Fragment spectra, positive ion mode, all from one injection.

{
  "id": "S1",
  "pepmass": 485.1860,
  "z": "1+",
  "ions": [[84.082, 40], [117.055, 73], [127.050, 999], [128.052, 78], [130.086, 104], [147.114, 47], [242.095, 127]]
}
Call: Composition C20H29N4O10+; not identified further. Class: Pyrimidine nucleosides. Retention 1.2 min.
Structure candidates for C10H14N2O5 [2M+H]+, most likely first: Thymidine, Cc1cn(C2CC(O)C(CO)O2)c(=O)[nH]c1=O 0.30; not listed 0.70
Annotated peaks: 117.055 = C5H9O3+; 127.050 = C5H7N2O2+; 130.086 = C6H12NO2+; 242.095 = C15H14O3+•

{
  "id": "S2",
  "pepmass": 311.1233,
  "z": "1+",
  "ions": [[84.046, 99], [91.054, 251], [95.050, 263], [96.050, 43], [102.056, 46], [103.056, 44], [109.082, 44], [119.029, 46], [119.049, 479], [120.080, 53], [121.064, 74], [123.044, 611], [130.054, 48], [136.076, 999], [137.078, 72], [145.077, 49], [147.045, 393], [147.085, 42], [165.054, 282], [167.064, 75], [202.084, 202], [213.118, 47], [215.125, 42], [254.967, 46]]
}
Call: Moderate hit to Glutamyltyrosine, NC(CCC(=O)NC(Cc1ccc(O)cc1)C(=O)O)C(=O)O; C14H18N2O6 as [M+H]+. The formula is firmer than the structure. Compound class: Organic acids and derivatives / Carboxylic acids and derivatives. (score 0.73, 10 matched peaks). Retention 1.5 min.
Annotated peaks: 91.054 = C7H7+; 119.049 = C8H7O+; 123.044 = C7H7O2+; 136.076 = C8H10NO+; 165.054 = C9H9O3+

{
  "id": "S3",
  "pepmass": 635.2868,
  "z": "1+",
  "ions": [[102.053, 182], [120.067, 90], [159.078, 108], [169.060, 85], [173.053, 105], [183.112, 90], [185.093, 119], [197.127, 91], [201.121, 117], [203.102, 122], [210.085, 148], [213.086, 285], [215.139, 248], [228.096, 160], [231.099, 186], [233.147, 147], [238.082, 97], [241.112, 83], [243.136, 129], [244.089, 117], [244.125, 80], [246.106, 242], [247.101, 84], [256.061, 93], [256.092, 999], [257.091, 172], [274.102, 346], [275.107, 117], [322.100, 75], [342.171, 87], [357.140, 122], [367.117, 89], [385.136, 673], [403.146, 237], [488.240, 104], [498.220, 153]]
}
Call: Ion C25H43N6O13+, likely [M+H]+ of C25H42N6O13; structure open. Class: Polypeptides. Retention 2.7 min.
Annotated peaks: 183.112 = C9H15N2O2+; 185.093 = C8H13N2O3+; 213.086 = C9H13N2O4+; 215.139 = C10H19N2O3+; 231.099 = C10H11N6O+; 238.082 = C10H12N3O4+; 243.136 = C12H15N6+; 244.125 = C5H18N5O6+; 257.091 = C14H13N2O3+; 322.100 = C9H16N5O8+; 488.240 = C23H32N6O6+•

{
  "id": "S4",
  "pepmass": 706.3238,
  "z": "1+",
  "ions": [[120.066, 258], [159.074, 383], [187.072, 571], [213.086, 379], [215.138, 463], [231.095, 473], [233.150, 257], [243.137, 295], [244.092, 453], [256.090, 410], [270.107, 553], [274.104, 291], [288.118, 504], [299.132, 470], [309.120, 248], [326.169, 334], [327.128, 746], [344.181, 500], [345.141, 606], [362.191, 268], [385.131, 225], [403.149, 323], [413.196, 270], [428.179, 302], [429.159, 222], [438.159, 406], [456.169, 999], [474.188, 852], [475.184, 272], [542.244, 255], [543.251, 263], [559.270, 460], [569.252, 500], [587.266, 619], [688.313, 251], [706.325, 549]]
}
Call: Formula only (level 4): C38H40FN9O4, [M+H]+. Retention 2.7 min.
Annotated peaks: 120.066 = C4H10NO3+; 187.072 = C8H7N6+; 327.128 = C22H16FN2+; 688.313 = C38H39FN9O3+; 706.325 = C38H41FN9O4+ (precursor)

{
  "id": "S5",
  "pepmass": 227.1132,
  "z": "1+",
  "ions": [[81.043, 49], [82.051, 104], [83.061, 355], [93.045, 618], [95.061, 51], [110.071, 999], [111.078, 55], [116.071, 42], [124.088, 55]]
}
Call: Ion C9H15N4O3+, likely [M+H]+ of C9H14N4O3; structure open. Class: Carboxylic acids and derivatives. Retention 3.2 min.
Structure candidates for C9H14N4O3 [M+H]+, most likely first: CC(NC(=O)C(N)Cc1cnc[nH]1)C(=O)O 0.40; Alanylhistidine, CC(N)C(=O)NC(Cc1cnc[nH]1)C(=O)O 0.03; not listed 0.57
Annotated peaks: 83.061 = C4H7N2+; 93.045 = C5H5N2+; 95.061 = C5H7N2+; 110.071 = C5H8N3+; 116.071 = C5H10NO2+; 124.088 = C6H10N3+

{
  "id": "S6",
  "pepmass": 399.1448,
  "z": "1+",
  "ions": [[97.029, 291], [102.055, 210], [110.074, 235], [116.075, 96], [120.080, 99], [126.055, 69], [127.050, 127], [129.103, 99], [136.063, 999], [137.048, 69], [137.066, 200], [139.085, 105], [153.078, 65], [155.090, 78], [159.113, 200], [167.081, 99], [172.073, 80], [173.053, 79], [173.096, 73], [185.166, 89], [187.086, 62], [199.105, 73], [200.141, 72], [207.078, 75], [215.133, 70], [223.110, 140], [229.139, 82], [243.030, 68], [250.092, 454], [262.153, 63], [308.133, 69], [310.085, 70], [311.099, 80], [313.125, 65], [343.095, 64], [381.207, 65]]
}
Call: Composition C15H23N6O5S+; not identified further. Retention 3.7 min.
Annotated peaks: 97.029 = C5H5O2+; 102.055 = C4H8NO2+; 126.055 = C6H8NO2+; 127.050 = C5H7N2O2+; 129.103 = C6H13N2O+; 136.063 = C7H8N2O+•; 139.085 = C5H9N5+•; 153.078 = C6H9N4O+; 159.113 = C7H15N2O2+; 167.081 = C8H11N2O2+; 187.086 = C11H11N2O+; 215.133 = C9H19N4S+; 243.030 = C6H7N6O3S+; 250.092 = C10H12N5O3+; 310.085 = C13H16N3O4S+; 313.125 = C11H17N6O5+

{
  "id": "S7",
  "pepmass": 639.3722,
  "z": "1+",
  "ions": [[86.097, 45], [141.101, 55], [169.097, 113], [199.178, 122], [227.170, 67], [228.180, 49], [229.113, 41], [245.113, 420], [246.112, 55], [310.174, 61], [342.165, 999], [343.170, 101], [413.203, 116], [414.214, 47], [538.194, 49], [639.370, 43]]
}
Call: Ion C30H51N6O9+, likely [M+H]+ of C30H50N6O9; structure open. Class: Polypeptides. Retention 3.8 min.
Annotated peaks: 86.097 = C5H12N+; 169.097 = C8H13N2O2+; 245.113 = C10H17N2O5+; 246.112 = C14H16NO3+; 342.165 = C15H24N3O6+; 413.203 = C18H29N4O7+; 639.370 = C30H51N6O9+ (precursor)

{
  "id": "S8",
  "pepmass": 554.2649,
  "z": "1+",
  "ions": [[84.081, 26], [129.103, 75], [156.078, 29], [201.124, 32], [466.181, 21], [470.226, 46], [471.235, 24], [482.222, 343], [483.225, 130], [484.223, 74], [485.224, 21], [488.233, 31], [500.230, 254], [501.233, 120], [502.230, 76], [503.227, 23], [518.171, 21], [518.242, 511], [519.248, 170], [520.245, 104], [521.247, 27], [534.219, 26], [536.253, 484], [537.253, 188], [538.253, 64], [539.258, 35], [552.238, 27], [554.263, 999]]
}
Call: Formula only (level 4): C26H32FN9O4, [M+H]+. Retention 3.8 min.
Annotated peaks: 84.081 = C5H10N+; 129.103 = C6H13N2O+; 156.078 = C3H11FN3O3+; 201.124 = C9H17N2O3+; 470.226 = C21H28N9O4+; 488.233 = C25H27FN9O+; 500.230 = C26H27FN9O+; 518.242 = C26H29FN9O2+; 536.253 = C26H31FN9O3+; 554.263 = C26H33FN9O4+ (precursor)

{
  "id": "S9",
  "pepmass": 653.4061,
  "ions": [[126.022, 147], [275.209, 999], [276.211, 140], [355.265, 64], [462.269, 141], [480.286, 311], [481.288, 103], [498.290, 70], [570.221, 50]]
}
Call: No annotation. Retention 4.0 min.

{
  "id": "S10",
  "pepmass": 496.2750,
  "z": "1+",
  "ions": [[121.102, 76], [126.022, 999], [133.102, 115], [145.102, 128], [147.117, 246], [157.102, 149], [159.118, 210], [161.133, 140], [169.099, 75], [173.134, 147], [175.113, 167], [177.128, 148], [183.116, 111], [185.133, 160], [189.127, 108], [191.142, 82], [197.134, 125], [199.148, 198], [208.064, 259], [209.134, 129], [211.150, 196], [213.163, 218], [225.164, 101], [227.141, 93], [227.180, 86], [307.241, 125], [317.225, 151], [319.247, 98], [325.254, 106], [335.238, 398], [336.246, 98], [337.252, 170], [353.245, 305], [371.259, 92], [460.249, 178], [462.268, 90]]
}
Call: Composition C26H42NO6S+; not identified further. Class: Steroids and steroid derivatives. Retention 4.2 min.
Annotated peaks: 126.022 = C2H8NO3S+; 133.102 = C10H13+; 145.102 = C11H13+; 147.117 = C11H15+; 157.102 = C12H13+; 159.118 = C12H15+; 161.133 = C12H17+; 177.128 = C12H17O+; 183.116 = C14H15+; 185.133 = C14H17+; 189.127 = C13H17O+; 199.148 = C15H19+; 208.064 = C7H14NO4S+; 209.134 = C16H17+; 213.163 = C16H21+; 225.164 = C17H21+; 227.180 = C17H23+; 307.241 = C23H31+; 317.225 = C24H29+; 325.254 = C23H33O+; 335.238 = C24H31O+; 337.252 = C24H33O+; 371.259 = C24H35O3+; 460.249 = C26H38NO4S+

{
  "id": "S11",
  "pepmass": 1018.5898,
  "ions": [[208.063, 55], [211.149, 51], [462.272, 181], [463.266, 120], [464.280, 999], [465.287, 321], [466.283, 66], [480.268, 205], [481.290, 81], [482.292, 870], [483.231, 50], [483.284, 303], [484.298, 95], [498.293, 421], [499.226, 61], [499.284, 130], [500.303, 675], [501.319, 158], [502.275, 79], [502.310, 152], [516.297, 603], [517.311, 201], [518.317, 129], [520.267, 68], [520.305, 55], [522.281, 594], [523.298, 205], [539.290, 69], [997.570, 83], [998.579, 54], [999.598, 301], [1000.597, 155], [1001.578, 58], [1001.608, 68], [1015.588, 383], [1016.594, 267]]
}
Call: Unassigned. Retention 5.0 min.

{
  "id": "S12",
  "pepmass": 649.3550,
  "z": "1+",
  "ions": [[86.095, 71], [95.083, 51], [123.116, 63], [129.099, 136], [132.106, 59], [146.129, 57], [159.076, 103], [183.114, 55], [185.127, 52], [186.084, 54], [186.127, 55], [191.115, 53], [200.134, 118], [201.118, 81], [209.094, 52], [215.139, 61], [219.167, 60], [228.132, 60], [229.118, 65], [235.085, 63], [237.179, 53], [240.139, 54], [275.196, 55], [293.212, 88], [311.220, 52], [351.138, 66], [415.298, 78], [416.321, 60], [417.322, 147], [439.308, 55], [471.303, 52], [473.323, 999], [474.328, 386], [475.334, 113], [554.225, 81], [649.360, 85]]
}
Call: Composition C33H54NaO11+; not identified further. Retention 5.6 min.
Annotated peaks: 209.094 = C13H14NaO+; 293.212 = C18H29O3+; 351.138 = C25H19O2+; 415.298 = C30H39O+; 417.322 = C23H45O6+; 473.323 = C27H46NaO5+; 649.360 = C33H54NaO11+ (precursor)

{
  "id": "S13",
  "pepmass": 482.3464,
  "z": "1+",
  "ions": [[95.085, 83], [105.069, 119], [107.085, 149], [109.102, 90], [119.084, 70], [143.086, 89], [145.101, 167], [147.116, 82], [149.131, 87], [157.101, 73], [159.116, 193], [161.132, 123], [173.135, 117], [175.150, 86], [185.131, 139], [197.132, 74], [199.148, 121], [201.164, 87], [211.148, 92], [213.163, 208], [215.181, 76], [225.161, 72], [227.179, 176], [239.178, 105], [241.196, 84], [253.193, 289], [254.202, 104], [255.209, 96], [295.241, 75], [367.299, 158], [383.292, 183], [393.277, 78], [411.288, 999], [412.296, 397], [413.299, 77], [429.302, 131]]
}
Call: Composition C27H48NO6+; not identified further. Class: Steroids and steroid derivatives. Retention 5.7 min.
Annotated peaks: 95.085 = C7H11+; 107.085 = C8H11+; 109.102 = C8H13+; 143.086 = C11H11+; 145.101 = C11H13+; 147.116 = C11H15+; 157.101 = C12H13+; 159.116 = C12H15+; 161.132 = C12H17+; 197.132 = C15H17+; 199.148 = C15H19+; 201.164 = C15H21+; 211.148 = C16H19+; 213.163 = C16H21+; 227.179 = C17H23+; 239.178 = C18H23+; 241.196 = C18H25+; 254.202 = C19H26+•; 367.299 = C26H39O+; 411.288 = C27H39O3+; 412.296 = C27H40O3+•; 429.302 = C27H41O4+

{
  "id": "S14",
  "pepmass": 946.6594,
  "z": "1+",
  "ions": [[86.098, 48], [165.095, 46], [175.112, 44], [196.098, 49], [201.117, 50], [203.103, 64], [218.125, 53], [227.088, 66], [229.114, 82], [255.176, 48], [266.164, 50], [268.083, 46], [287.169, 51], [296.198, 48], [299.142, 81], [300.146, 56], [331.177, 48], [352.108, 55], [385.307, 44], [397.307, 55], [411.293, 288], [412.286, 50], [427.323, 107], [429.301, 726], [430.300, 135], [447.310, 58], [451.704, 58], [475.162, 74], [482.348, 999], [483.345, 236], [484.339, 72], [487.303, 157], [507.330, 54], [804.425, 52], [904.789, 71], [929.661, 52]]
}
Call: Ion C54H92NO12+, likely [2M+NH4]+ of C27H44O6; structure open. Class: Steroids and steroid derivatives. This ion alone may not settle the call. Retention 5.7 min.
Annotated peaks: 175.112 = C12H15O+; 255.176 = C18H23O+; 268.083 = C12H14NO6+; 299.142 = C22H19O+; 331.177 = C16H27O7+; 411.293 = C20H43O8+; 412.286 = C26H38NO3+; 427.323 = C28H43O3+; 429.301 = C27H41O4+; 447.310 = C27H43O5+; 475.162 = C24H27O10+; 482.348 = C27H48NO6+; 483.345 = C31H47O4+; 487.303 = C29H43O6+; 507.330 = C29H47O7+

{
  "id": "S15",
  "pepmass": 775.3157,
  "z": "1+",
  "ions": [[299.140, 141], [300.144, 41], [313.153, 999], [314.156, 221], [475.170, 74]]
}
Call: Ion C40H47N4O12+, likely [M+H]+ of C40H46N4O12; structure open. Class: Tetrapyrroles and derivatives. Retention 5.7 min.
Annotated peaks: 299.140 = C17H19N2O3+; 313.153 = C18H21N2O3+; 475.170 = C23H27N2O9+

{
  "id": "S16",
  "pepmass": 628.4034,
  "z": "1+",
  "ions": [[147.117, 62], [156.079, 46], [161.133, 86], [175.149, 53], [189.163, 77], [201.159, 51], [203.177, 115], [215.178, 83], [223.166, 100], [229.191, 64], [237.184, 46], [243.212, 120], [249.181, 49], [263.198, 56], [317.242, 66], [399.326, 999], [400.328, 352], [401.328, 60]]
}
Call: Composition C33H58NO10+; not identified further. This ion alone may not settle the call. Retention 6.2 min.
Annotated peaks: 147.117 = C11H15+; 161.133 = C12H17+; 175.149 = C13H19+; 237.184 = C15H25O2+; 243.212 = C18H27+; 399.326 = C27H43O2+

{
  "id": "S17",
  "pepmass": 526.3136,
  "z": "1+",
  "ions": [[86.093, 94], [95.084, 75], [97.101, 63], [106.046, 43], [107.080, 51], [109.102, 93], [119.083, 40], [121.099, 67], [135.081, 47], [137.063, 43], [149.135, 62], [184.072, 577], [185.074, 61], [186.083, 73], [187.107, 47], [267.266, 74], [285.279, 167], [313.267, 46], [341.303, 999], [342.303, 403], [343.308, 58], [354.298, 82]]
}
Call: Composition C24H49NO9P+; not identified further. Class: Glycerophospholipids. Retention 7.0 min.
Annotated peaks: 97.101 = C7H13+; 109.102 = C8H13+; 135.081 = C9H11O+; 285.279 = C18H37O2+; 341.303 = C21H41O3+; 354.298 = C21H40NO3+

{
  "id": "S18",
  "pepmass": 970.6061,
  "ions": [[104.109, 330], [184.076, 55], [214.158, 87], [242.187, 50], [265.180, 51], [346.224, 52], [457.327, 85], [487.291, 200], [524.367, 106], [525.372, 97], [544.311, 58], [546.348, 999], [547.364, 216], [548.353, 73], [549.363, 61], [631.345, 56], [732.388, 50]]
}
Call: Unknown. Retention 7.4 min.

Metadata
Organism or sample type: Mus musculus
Acquired on: maXis
Study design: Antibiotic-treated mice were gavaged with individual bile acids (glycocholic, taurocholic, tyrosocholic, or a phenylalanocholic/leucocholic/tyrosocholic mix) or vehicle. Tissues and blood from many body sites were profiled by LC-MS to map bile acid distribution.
Health: healthy
Method: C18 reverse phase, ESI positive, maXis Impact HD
Treatment: gavage of Taurocholic acid
Background: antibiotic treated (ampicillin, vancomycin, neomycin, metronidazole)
Material: jejunum
Extract: methanol-water (7:3)
Study: Antibiotic Mice All Tissue
Repository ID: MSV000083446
